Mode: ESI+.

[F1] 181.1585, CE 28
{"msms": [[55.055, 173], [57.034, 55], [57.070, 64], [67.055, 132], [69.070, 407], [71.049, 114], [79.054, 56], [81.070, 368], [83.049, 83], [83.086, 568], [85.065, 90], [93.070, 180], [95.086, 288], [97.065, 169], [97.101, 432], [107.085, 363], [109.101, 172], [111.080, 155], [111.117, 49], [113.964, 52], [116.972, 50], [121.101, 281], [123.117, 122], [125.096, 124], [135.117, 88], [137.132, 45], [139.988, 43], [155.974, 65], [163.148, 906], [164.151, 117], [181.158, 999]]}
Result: Ion formula C12H21O+; adduct and structure open. Confidence 1.00.
Assigned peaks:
  55.055 C4H7+
  57.034 C3H5O+
  57.070 C4H9+
  67.055 C5H7+
  69.070 C5H9+
  71.049 C4H7O+
  79.054 C6H7+
  81.070 C6H9+
  83.049 C5H7O+
  83.086 C6H11+
  85.065 C5H9O+
  93.070 C7H9+
  95.086 C7H11+
  97.065 C6H9O+
  97.101 C7H13+
  107.085 C8H11+
  109.101 C8H13+
  111.080 C7H11O+
  111.117 C8H15+
  121.101 C9H13+
  123.117 C9H15+
  125.096 C8H13O+
  135.117 C10H15+
  137.132 C10H17+
  163.148 C12H19+
  181.158 precursor

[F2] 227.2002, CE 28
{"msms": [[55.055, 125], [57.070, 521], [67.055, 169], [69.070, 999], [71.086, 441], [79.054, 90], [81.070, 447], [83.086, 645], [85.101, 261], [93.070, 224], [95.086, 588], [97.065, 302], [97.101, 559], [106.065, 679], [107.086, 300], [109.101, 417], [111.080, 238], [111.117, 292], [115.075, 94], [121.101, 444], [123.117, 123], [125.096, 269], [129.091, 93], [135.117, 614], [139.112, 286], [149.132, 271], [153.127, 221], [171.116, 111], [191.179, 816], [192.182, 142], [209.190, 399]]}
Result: Ion formula C14H27O2+; adduct and structure open. Confidence 1.00.
Assigned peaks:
  55.055 C4H7+
  57.070 C4H9+
  67.055 C5H7+
  69.070 C5H9+
  71.086 C5H11+
  79.054 C6H7+
  81.070 C6H9+
  83.086 C6H11+
  85.101 C6H13+
  93.070 C7H9+
  95.086 C7H11+
  97.065 C6H9O+
  97.101 C7H13+
  107.086 C8H11+
  109.101 C8H13+
  111.080 C7H11O+
  111.117 C8H15+
  115.075 C6H11O2+
  121.101 C9H13+
  123.117 C9H15+
  125.096 C8H13O+
  129.091 C7H13O2+
  139.112 C9H15O+
  149.132 C11H17+
  153.127 C10H17O+
  191.179 C14H23+
  209.190 C14H25O+

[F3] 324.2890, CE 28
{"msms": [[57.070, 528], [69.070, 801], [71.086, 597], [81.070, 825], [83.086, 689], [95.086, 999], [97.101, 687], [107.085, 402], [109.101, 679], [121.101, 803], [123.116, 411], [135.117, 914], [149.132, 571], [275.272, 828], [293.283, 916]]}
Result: Ion C20H38NO2+, likely [M+NH4]+ of C20H34O2; structure open. Confidence 0.77.
Assigned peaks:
  57.070 C4H9+
  69.070 C5H9+
  71.086 C5H11+
  81.070 C6H9+
  83.086 C6H11+
  95.086 C7H11+
  97.101 C7H13+
  107.085 C8H11+
  109.101 C8H13+
  121.101 C9H13+
  123.116 C9H15+
  135.117 C10H15+
  149.132 C11H17+

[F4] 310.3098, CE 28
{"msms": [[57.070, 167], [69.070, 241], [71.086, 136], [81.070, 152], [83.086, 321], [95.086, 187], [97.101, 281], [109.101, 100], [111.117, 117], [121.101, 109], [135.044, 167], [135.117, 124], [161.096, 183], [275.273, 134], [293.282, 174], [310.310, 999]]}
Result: Ion formula C20H40NO+; adduct and structure open. Confidence 1.00.
Assigned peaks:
  57.070 C4H9+
  69.070 C5H9+
  71.086 C5H11+
  81.070 C6H9+
  83.086 C6H11+
  95.086 C7H11+
  97.101 C7H13+
  109.101 C8H13+
  111.117 C8H15+
  121.101 C9H13+
  135.117 C10H15+
  275.273 C20H35+
  310.310 precursor

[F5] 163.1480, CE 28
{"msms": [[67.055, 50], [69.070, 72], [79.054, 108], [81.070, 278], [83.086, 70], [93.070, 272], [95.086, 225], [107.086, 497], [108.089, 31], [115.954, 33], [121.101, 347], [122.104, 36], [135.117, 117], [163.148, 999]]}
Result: Ion formula C12H19+; adduct and structure open. Possibly formed in the source. Confidence 1.00. May be an in-source fragment of F1.
Assigned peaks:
  67.055 C5H7+
  69.070 C5H9+
  79.054 C6H7+
  81.070 C6H9+
  83.086 C6H11+
  93.070 C7H9+
  95.086 C7H11+
  107.086 C8H11+
  121.101 C9H13+
  135.117 C10H15+
  163.148 precursor

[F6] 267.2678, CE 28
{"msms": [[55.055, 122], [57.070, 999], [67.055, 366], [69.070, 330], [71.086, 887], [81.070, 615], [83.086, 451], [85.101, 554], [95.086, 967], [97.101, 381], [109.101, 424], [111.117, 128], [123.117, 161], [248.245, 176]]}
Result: Ion formula C18H35O+; adduct and structure open. Likely class: Fatty Acyls. Confidence 1.00.
Assigned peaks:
  55.055 C4H7+
  57.070 C4H9+
  67.055 C5H7+
  69.070 C5H9+
  71.086 C5H11+
  81.070 C6H9+
  83.086 C6H11+
  85.101 C6H13+
  95.086 C7H11+
  97.101 C7H13+
  109.101 C8H13+
  111.117 C8H15+
  123.117 C9H15+

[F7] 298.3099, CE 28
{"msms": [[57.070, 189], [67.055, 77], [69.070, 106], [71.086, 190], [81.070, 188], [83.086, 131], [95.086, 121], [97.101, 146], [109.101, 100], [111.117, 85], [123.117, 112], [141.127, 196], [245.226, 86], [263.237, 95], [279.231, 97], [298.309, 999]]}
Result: Ion formula C19H40NO+; adduct and structure open. Confidence 1.00.
Assigned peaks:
  57.070 C4H9+
  67.055 C5H7+
  69.070 C5H9+
  71.086 C5H11+
  81.070 C6H9+
  83.086 C6H11+
  95.086 C7H11+
  97.101 C7H13+
  109.101 C8H13+
  111.117 C8H15+
  123.117 C9H15+
  141.127 C9H17O+
  298.309 precursor

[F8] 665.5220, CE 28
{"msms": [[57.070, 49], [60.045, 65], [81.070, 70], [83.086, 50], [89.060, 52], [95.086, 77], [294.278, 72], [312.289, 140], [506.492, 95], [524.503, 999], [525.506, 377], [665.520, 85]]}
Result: Ion C35H74N2O7P+, likely [M+H]+ of C35H73N2O7P; structure open. Likely class: Organic phosphoric acids and derivatives. Confidence 0.96.
Assigned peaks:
  57.070 C4H9+
  60.045 C2H6NO+
  81.070 C6H9+
  83.086 C6H11+
  95.086 C7H11+
  294.278 C19H36NO+
  312.289 C19H38NO2+
  506.492 C33H64NO2+
  524.503 C33H66NO3+
  665.520 precursor

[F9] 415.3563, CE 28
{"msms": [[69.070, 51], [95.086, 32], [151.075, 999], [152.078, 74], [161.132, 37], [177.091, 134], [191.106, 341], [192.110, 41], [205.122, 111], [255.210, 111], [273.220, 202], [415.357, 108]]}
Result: Tentative composition C28H47O2+. Likely class: Prenol lipids. Confidence 0.87.
Assigned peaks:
  69.070 C5H9+
  151.075 C9H11O2+
  177.091 C11H13O2+
  191.106 C12H15O2+
  205.122 C13H17O2+
  255.210 C19H27+
  273.220 C19H29O+
  415.357 precursor

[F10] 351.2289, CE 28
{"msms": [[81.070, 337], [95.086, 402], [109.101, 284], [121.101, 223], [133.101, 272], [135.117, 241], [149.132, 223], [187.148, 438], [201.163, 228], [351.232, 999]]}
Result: Ion formula C19H36KO3+; adduct and structure open. This ion alone may not settle the call. Confidence 0.91.
Assigned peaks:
  81.070 C6H9+
  95.086 C7H11+
  109.101 C8H13+
  121.101 C9H13+
  133.101 C10H13+
  135.117 C10H15+
  149.132 C11H17+
  187.148 C14H19+
  351.232 precursor

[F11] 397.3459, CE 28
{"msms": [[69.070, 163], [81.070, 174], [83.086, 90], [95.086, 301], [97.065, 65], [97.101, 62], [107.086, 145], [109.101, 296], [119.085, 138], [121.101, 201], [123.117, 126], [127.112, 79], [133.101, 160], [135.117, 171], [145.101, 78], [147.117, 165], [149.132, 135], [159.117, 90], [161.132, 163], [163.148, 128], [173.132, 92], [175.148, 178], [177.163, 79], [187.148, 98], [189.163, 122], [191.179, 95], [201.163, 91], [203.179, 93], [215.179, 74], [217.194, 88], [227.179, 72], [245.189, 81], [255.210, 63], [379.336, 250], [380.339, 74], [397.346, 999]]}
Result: Ion formula C28H45O+; adduct and structure open. Likely class: Steroids and steroid derivatives. Confidence 1.00.
Assigned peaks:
  69.070 C5H9+
  81.070 C6H9+
  83.086 C6H11+
  95.086 C7H11+
  97.065 C6H9O+
  97.101 C7H13+
  107.086 C8H11+
  109.101 C8H13+
  119.085 C9H11+
  121.101 C9H13+
  123.117 C9H15+
  127.112 C8H15O+
  133.101 C10H13+
  135.117 C10H15+
  145.101 C11H13+
  147.117 C11H15+
  149.132 C11H17+
  159.117 C12H15+
  161.132 C12H17+
  163.148 C12H19+
  173.132 C13H17+
  175.148 C13H19+
  177.163 C13H21+
  187.148 C14H19+
  189.163 C14H21+
  191.179 C14H23+
  201.163 C15H21+
  203.179 C15H23+
  215.179 C16H23+
  217.194 C16H25+
  227.179 C17H23+
  245.189 C17H25O+
  255.210 C19H27+
  379.336 C28H43+
  397.346 precursor

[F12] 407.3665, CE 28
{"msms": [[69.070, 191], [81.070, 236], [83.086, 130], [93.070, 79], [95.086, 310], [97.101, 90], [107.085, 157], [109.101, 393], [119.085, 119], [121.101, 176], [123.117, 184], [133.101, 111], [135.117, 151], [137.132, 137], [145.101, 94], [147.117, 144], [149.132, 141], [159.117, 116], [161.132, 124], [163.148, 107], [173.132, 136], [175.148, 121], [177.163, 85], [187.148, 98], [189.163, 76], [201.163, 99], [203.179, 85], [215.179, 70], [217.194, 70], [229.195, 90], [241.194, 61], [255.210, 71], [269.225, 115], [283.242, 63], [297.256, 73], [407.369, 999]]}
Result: Ion formula C30H47+; adduct and structure open. Confidence 0.97.
Assigned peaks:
  69.070 C5H9+
  81.070 C6H9+
  83.086 C6H11+
  93.070 C7H9+
  95.086 C7H11+
  97.101 C7H13+
  107.085 C8H11+
  109.101 C8H13+
  119.085 C9H11+
  121.101 C9H13+
  123.117 C9H15+
  133.101 C10H13+
  135.117 C10H15+
  137.132 C10H17+
  145.101 C11H13+
  147.117 C11H15+
  149.132 C11H17+
  159.117 C12H15+
  161.132 C12H17+
  163.148 C12H19+
  173.132 C13H17+
  175.148 C13H19+
  177.163 C13H21+
  187.148 C14H19+
  189.163 C14H21+
  201.163 C15H21+
  203.179 C15H23+
  215.179 C16H23+
  217.194 C16H25+
  229.195 C17H25+
  241.194 C18H25+
  255.210 C19H27+
  269.225 C20H29+
  283.242 C21H31+
  407.369 precursor

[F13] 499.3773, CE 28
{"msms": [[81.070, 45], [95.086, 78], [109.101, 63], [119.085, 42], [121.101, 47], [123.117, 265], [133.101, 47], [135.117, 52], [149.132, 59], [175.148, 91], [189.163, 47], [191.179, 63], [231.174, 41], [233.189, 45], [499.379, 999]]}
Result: Ion formula C32H51O4+; adduct and structure open. Likely class: Prenol lipids. Confidence 1.00.
Assigned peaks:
  81.070 C6H9+
  95.086 C7H11+
  109.101 C8H13+
  119.085 C9H11+
  121.101 C9H13+
  123.117 C9H15+
  133.101 C10H13+
  135.117 C10H15+
  149.132 C11H17+
  175.148 C13H19+
  189.163 C14H21+
  191.179 C14H23+
  231.174 C16H23O+
  233.189 C16H25O+
  499.379 precursor

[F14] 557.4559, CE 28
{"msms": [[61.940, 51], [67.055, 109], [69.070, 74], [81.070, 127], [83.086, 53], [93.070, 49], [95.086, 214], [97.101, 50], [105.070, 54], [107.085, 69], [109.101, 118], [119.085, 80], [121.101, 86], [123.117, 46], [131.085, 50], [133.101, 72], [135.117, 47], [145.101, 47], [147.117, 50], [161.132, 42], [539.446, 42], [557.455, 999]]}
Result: Ion formula C36H61O4+; adduct and structure open. Likely class: Fatty Acyls. Confidence 1.00.
Assigned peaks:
  67.055 C5H7+
  69.070 C5H9+
  81.070 C6H9+
  83.086 C6H11+
  93.070 C7H9+
  95.086 C7H11+
  97.101 C7H13+
  105.070 C8H9+
  107.085 C8H11+
  109.101 C8H13+
  119.085 C9H11+
  121.101 C9H13+
  123.117 C9H15+
  131.085 C10H11+
  133.101 C10H13+
  135.117 C10H15+
  145.101 C11H13+
  147.117 C11H15+
  161.132 C12H17+
  539.446 C36H59O3+
  557.455 precursor

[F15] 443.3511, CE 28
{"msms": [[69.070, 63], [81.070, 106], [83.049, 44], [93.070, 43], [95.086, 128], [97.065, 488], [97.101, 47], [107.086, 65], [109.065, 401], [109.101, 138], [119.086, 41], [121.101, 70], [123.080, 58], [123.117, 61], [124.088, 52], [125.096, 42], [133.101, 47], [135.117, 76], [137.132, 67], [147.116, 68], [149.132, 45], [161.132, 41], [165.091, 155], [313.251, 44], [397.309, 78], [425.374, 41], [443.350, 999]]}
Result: Level 3: related to the [M+H]+ ion of Testosterone cypionate, CC12CCC(=O)C=C1CCC1C2CCC2(C)C(OC(=O)CCC3CCCC3)CCC12, with +C2H6 (+30.0470 Da). Likely C29H46O3, observed as [M+H]+. The formula is firmer than the structure.
Assigned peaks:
  69.070 C5H9+
  81.070 C6H9+
  83.049 C5H7O+
  93.070 C7H9+
  95.086 C7H11+
  97.065 C6H9O+
  97.101 C7H13+
  107.086 C8H11+
  109.065 C7H9O+
  109.101 C8H13+
  119.086 C9H11+
  121.101 C9H13+
  123.080 C8H11O+
  123.117 C9H15+
  125.096 C8H13O+
  133.101 C10H13+
  135.117 C10H15+
  137.132 C10H17+
  147.116 C11H15+
  149.132 C11H17+
  161.132 C12H17+
  443.350 precursor

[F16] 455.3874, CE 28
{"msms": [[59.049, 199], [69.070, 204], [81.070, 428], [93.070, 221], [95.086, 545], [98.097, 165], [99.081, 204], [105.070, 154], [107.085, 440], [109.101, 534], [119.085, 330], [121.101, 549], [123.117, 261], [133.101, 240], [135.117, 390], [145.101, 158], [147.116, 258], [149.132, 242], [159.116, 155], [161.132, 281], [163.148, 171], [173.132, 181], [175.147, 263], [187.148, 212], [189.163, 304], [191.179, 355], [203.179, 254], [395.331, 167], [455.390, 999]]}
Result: Ion formula C31H51O2+; adduct and structure open. Likely class: Prenol lipids. Confidence 0.96.
Assigned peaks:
  59.049 C3H7O+
  69.070 C5H9+
  81.070 C6H9+
  93.070 C7H9+
  95.086 C7H11+
  99.081 C6H11O+
  105.070 C8H9+
  107.085 C8H11+
  109.101 C8H13+
  119.085 C9H11+
  121.101 C9H13+
  123.117 C9H15+
  133.101 C10H13+
  135.117 C10H15+
  145.101 C11H13+
  147.116 C11H15+
  149.132 C11H17+
  159.116 C12H15+
  161.132 C12H17+
  163.148 C12H19+
  173.132 C13H17+
  175.147 C13H19+
  187.148 C14H19+
  189.163 C14H21+
  191.179 C14H23+
  203.179 C15H23+
  395.331 C28H43O+
  455.390 precursor

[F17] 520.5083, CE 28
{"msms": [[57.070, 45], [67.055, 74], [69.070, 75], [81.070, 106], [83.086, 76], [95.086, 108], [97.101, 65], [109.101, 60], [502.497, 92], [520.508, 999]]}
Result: Ion formula C34H66NO2+; adduct and structure open. Confidence 1.00.
Assigned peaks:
  57.070 C4H9+
  67.055 C5H7+
  69.070 C5H9+
  81.070 C6H9+
  83.086 C6H11+
  95.086 C7H11+
  97.101 C7H13+
  109.101 C8H13+
  502.497 C34H64NO+
  520.508 precursor

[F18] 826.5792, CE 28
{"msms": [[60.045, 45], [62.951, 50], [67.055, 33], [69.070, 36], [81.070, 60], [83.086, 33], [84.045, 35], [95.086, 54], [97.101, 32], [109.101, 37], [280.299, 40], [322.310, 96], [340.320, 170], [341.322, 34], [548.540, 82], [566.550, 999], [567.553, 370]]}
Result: Ion C42H85NO12P+, likely [M+H]+ of C42H84NO12P; structure open. Likely class: Sphingolipids. Confidence 0.95.
Assigned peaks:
  60.045 C2H6NO+
  81.070 C6H9+
  95.086 C7H11+
  280.299 C19H38N+
  322.310 C21H40NO+
  340.320 C21H42NO2+
  548.540 C36H70NO2+
  566.550 C36H72NO3+
